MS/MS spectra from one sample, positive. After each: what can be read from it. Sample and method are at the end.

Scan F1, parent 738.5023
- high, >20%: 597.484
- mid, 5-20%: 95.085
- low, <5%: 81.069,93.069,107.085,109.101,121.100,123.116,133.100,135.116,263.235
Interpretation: The ion is C41H73NO8P+. Class: Glycerophospholipids. Elutes at 10.1 min. Energy setting: 27.
Fragment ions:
81.069 C6H9+
95.085 C7H11+
121.100 C9H13+
597.484 C39H65O4+ (C2H8NO4P lost)

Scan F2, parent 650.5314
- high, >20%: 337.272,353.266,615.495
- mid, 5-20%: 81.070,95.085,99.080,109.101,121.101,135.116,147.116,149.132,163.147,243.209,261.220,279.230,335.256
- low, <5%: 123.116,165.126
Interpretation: C39H72NO6+; most likely C39H68O6 as [M+NH4]+. No structure assigned. Class: Glycerolipids. Elutes at 10.1 min. Energy setting: 27.
Fragment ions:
81.070 C6H9+
95.085 C7H11+
99.080 C6H11O+
109.101 C8H13+
121.101 C9H13+
123.116 C9H15+
135.116 C10H15+
147.116 C11H15+
149.132 C11H17+
163.147 C12H19+
165.126 C11H17O+
243.209 C18H27+
261.220 C18H29O+
279.230 C18H31O2+
335.256 C21H35O3+
337.272 C21H37O3+
353.266 C21H37O4+
615.495 C39H67O5+ (H2O + NH3 lost)

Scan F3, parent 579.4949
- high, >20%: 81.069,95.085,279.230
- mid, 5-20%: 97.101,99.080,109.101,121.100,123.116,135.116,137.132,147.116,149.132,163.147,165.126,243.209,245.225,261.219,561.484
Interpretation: C36H67O5+; most likely C36H66O5 as [M+H]+. No structure assigned. Class: Fatty Acyls. Elutes at 10.1 min. Energy setting: 27.
Fragment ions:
81.069 C6H9+
95.085 C7H11+
97.101 C7H13+
99.080 C6H11O+
109.101 C8H13+
121.100 C9H13+
123.116 C9H15+
135.116 C10H15+
137.132 C10H17+
147.116 C11H15+
149.132 C11H17+
163.147 C12H19+
165.126 C11H17O+
243.209 C18H27+
245.225 C18H29+
261.219 C18H29O+
279.230 C18H31O2+
561.484 C36H65O4+ (H2O lost)
Candidates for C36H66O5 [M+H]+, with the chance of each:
CCCCCCC(O)CC=CCCCCCCCC(=O)OC(CC=CCCCCCCCC(=O)O)CCCCCC, p=14%
CCCCCCC(CCCCCCCCCCC(=O)O)OC(=O)CCCCCCCC=CCC1OC1CCCCC (in silico), p=7%
CCCCCC=CCC(CCCCCCCCC(=O)O)OC(CC=CCCCCC)CCCCCCCCC(=O)O, p=5%
CCCCCC=CCCC(CCCCCCCC(=O)O)OC(CCC=CCCCCC)CCCCCCCC(=O)O, p=3%
none of these, p=71%

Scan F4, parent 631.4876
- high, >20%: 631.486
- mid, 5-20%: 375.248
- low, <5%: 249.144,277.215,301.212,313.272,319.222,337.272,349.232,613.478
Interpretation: C37H68NaO6+; most likely C37H68O6 as [M+Na]+. No structure assigned. Class: Glycerolipids. Elutes at 10.1 min. Energy setting: 27.
Fragment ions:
249.144 C13H22NaO3+
277.215 C18H29O2+
301.212 C18H30NaO2+
313.272 C19H37O3+
375.248 C21H36NaO4+
613.478 C37H66NaO5+ (H2O lost)
631.486 precursor

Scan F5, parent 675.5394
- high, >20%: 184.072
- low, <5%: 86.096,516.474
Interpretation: Lipid SM 32:1;O2 (C37H75N2O6P, [M+H]+); chains and positions are not fixed. Elutes at 10.1 min. Energy setting: 27.
Fragment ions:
184.072 C5H15NO4P+

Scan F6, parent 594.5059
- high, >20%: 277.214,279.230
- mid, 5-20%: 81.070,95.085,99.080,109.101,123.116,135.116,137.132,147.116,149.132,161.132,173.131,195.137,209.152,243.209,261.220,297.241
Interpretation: C36H68NO5+; most likely C36H64O5 as [M+NH4]+. No structure assigned. Class: Fatty Acyls. Elutes at 10.1 min. Energy setting: 27.
Fragment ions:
81.070 C6H9+
95.085 C7H11+
99.080 C6H11O+
109.101 C8H13+
123.116 C9H15+
135.116 C10H15+
137.132 C10H17+
147.116 C11H15+
149.132 C11H17+
161.132 C12H17+
173.131 C13H17+
195.137 C12H19O2+
209.152 C13H21O2+
243.209 C18H27+
261.220 C18H29O+
277.214 C18H29O2+
279.230 C18H31O2+
297.241 C18H33O3+

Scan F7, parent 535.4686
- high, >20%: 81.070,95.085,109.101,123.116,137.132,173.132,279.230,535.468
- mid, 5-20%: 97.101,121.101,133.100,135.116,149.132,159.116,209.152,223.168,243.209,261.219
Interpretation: The ion is C34H63O4+. Elutes at 10.1 min. Energy setting: 27.
Fragment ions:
81.070 C6H9+
95.085 C7H11+
97.101 C7H13+
109.101 C8H13+
121.101 C9H13+
123.116 C9H15+
133.100 C10H13+
135.116 C10H15+
137.132 C10H17+
149.132 C11H17+
159.116 C12H15+
173.132 C13H17+
209.152 C13H21O2+
223.168 C14H23O2+
243.209 C18H27+
261.219 C18H29O+
279.230 C18H31O2+
535.468 precursor

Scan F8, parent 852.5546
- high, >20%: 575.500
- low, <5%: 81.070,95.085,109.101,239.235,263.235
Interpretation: Level 3: PI 34:2 | C43H79O13P | [M+NH4]+. Elutes at 10.1 min. Energy setting: 27.
Fragment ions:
575.500 C37H67O4+

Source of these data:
Species: Helicoverpa armigera
Acquired on: Thermo Fusion Tribrid Orbitrap
Treatment: artificial diet (control)
Material: whole larvae
Method: positive mode
Medium: artificial diet
Time: early response (0.5-6 h)
This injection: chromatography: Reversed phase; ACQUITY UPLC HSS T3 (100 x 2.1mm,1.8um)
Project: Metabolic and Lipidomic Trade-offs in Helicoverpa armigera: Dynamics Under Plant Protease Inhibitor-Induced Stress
